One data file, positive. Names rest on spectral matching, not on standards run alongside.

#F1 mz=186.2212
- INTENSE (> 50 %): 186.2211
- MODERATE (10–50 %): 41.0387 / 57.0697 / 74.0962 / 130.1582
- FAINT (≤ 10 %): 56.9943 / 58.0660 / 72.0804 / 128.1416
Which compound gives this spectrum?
Composition C12H28N+; not identified further. Likely class: Organonitrogen compounds.
Fragment ions: m/z 41.0387 C3H5+ (loss of C9H23N); m/z 57.0697 C4H9+ (loss of C8H19N); m/z 72.0804 C4H10N+ (loss of C8H18); m/z 74.0962 C4H12N+ (loss of C8H16); m/z 130.1582 C8H20N+ (loss of C4H8); m/z 186.2211 C12H28N+ (precursor)

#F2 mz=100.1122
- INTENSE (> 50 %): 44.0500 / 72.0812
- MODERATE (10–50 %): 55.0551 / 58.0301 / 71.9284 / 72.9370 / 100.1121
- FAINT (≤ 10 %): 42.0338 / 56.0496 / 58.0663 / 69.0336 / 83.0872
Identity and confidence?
Ion C6H14N+, likely [M+H]+ of C6H13N; structure open.
Structure candidates for C6H13N [M+H]+, most likely first: CC1CCCCN1 0.13; Cyclohexylamine, NC1CCCCC1 0.06; 2,5-dimethylpyrrolidine, CC1CCC(C)N1 0.03; not listed 0.78
Fragment ions: m/z 42.0338 C2H4N+ (loss of C4H10); m/z 44.0500 C2H6N+ (loss of C4H8); m/z 55.0551 C4H7+ (loss of C2H7N); m/z 56.0496 C3H6N+ (loss of C3H8); m/z 72.0812 C4H10N+ (loss of C2H4); m/z 100.1121 C6H14N+ (precursor)

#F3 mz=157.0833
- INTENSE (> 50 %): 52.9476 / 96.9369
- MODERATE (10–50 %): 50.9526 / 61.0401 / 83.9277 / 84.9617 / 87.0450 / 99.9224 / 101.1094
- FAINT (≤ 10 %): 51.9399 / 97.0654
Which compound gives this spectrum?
Unknown.

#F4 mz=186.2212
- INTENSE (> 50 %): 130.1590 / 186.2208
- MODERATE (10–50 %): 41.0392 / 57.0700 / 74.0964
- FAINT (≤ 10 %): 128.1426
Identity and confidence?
Composition C12H28N+; not identified further. Likely class: Organonitrogen compounds.
Fragment ions: m/z 41.0392 C3H5+ (loss of C9H23N); m/z 57.0700 C4H9+ (loss of C8H19N); m/z 74.0964 C4H12N+ (loss of C8H16); m/z 128.1426 C8H18N+ (loss of C4H10); m/z 130.1590 C8H20N+ (loss of C4H8); m/z 186.2208 C12H28N+ (precursor)

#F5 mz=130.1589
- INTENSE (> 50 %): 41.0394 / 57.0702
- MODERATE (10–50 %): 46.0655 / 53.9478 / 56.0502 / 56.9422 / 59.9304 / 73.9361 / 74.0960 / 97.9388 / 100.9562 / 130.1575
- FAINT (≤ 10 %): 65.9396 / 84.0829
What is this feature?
Composition C8H20N+; not identified further. Likely class: Organonitrogen compounds.
Fragment ions: m/z 41.0394 C3H5+ (loss of C5H15N); m/z 46.0655 C2H8N+ (loss of C6H12); m/z 57.0702 C4H9+ (loss of C4H11N); m/z 74.0960 C4H12N+ (loss of C4H8); m/z 130.1575 C8H20N+ (precursor)

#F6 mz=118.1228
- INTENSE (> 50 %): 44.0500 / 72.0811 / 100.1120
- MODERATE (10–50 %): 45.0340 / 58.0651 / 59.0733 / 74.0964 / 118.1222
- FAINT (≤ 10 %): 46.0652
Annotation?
Putatively N,N-Diethylethanolamine (C6H15NO, [M+H]+): CCN(CC)CCO. Belongs to Organic nitrogen compounds / Organonitrogen compounds.
Fragment ions: m/z 44.0500 C2H6N+ (loss of C4H10O); m/z 45.0340 C2H5O+ (loss of C4H11N); m/z 46.0652 C2H8N+ (loss of C4H8O); m/z 58.0651 C3H8N+ (loss of C3H8O); m/z 72.0811 C4H10N+ (loss of C2H6O); m/z 74.0964 C4H12N+ (loss of C2H4O); m/z 100.1120 C6H14N+ (loss of H2O); m/z 118.1222 C6H16NO+ (precursor)

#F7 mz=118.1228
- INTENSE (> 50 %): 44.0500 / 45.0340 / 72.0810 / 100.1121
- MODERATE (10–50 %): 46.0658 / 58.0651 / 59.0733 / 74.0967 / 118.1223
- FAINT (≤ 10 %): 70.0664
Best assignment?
[M+H]+, C6H15NO, CCN(CC)CCO, N,N-Diethylethanolamine [level 2] Regioisomers cannot be ruled out by MS2. (Organic nitrogen compounds / Organonitrogen compounds).
Fragment ions: m/z 44.0500 C2H6N+ (loss of C4H10O); m/z 45.0340 C2H5O+ (loss of C4H11N); m/z 46.0658 C2H8N+ (loss of C4H8O); m/z 58.0651 C3H8N+ (loss of C3H8O); m/z 72.0810 C4H10N+ (loss of C2H6O); m/z 74.0967 C4H12N+ (loss of C2H4O); m/z 100.1121 C6H14N+ (loss of H2O); m/z 118.1223 C6H16NO+ (precursor)

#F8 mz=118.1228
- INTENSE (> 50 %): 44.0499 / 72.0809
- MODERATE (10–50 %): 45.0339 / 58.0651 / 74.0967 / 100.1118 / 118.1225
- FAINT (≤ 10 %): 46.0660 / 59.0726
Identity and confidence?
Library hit: N,N-Diethylethanolamine; C6H15NO; [M+H]+; CCN(CC)CCO. (Organonitrogen compounds).
Fragment ions: m/z 44.0499 C2H6N+ (loss of C4H10O); m/z 45.0339 C2H5O+ (loss of C4H11N); m/z 46.0660 C2H8N+ (loss of C4H8O); m/z 58.0651 C3H8N+ (loss of C3H8O); m/z 72.0809 C4H10N+ (loss of C2H6O); m/z 74.0967 C4H12N+ (loss of C2H4O); m/z 100.1118 C6H14N+ (loss of H2O); m/z 118.1225 C6H16NO+ (precursor)

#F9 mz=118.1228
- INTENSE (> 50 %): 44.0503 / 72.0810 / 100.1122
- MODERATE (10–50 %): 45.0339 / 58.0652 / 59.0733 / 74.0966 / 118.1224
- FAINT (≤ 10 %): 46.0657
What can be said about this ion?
C6H15NO, seen as [M+H]+. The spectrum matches N,N-Diethylethanolamine, CCN(CC)CCO (MSI level 2). (Organic nitrogen compounds > Organonitrogen compounds).
Fragment ions: m/z 44.0503 C2H6N+ (loss of C4H10O); m/z 45.0339 C2H5O+ (loss of C4H11N); m/z 46.0657 C2H8N+ (loss of C4H8O); m/z 58.0652 C3H8N+ (loss of C3H8O); m/z 72.0810 C4H10N+ (loss of C2H6O); m/z 74.0966 C4H12N+ (loss of C2H4O); m/z 100.1122 C6H14N+ (loss of H2O); m/z 118.1224 C6H16NO+ (precursor)

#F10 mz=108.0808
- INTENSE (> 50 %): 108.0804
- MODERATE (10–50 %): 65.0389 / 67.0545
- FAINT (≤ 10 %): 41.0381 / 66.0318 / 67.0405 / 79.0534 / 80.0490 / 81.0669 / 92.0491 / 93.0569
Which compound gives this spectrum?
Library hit: 2,6-Dimethylpyridine; C7H9N; [M+H]+; Cc1cccc(C)n1. Could also be 3,5-Dimethylpyridine (Cc1cncc(C)c1). Class: Pyridines and derivatives.
Fragment ions: m/z 41.0381 C3H5+ (loss of C4H5N); m/z 65.0389 C5H5+ (loss of C2H5N); m/z 67.0545 C5H7+ (loss of C2H3N); m/z 79.0534 C6H7+ (loss of CH3N); m/z 80.0490 C5H6N+ (loss of C2H4); m/z 92.0491 C6H6N+ (loss of CH4); m/z 93.0569 C6H7N+•; m/z 108.0804 C7H10N+ (precursor)

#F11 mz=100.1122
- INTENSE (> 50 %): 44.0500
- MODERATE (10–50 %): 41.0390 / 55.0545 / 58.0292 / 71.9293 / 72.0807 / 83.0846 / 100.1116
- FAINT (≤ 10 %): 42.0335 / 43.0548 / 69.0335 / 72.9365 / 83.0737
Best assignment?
Ion C6H14N+, likely [M+H]+ of C6H13N; structure open.
Structure candidates for C6H13N [M+H]+, most likely first: CC1CCCCN1 0.13; Cyclohexylamine, NC1CCCCC1 0.06; 2,5-dimethylpyrrolidine, CC1CCC(C)N1 0.03; not listed 0.78
Fragment ions: m/z 41.0390 C3H5+ (loss of C3H9N); m/z 42.0335 C2H4N+ (loss of C4H10); m/z 43.0548 C3H7+ (loss of C3H7N); m/z 44.0500 C2H6N+ (loss of C4H8); m/z 55.0545 C4H7+ (loss of C2H7N); m/z 72.0807 C4H10N+ (loss of C2H4); m/z 83.0846 C6H11+ (loss of NH3); m/z 100.1116 C6H14N+ (precursor)

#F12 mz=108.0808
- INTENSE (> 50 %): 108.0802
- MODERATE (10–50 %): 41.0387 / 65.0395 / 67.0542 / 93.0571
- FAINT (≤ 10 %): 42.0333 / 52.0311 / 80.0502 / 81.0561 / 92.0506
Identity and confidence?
Neutral formula C7H9N ([M+H]+); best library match 2,6-Dimethylpyridine, SMILES Cc1cccc(C)n1. Class: Pyridines and derivatives.
Fragment ions: m/z 41.0387 C3H5+ (loss of C4H5N); m/z 42.0333 C2H4N+ (loss of C5H6); m/z 67.0542 C5H7+ (loss of C2H3N); m/z 80.0502 C5H6N+ (loss of C2H4); m/z 93.0571 C6H7N+•; m/z 108.0802 C7H10N+ (precursor)

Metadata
Sample origin: Homo sapiens
Instrument: 6545 Q-TOF LC/MS
Title: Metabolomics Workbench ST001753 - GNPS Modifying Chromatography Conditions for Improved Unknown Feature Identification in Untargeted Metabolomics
Tags: GNPS
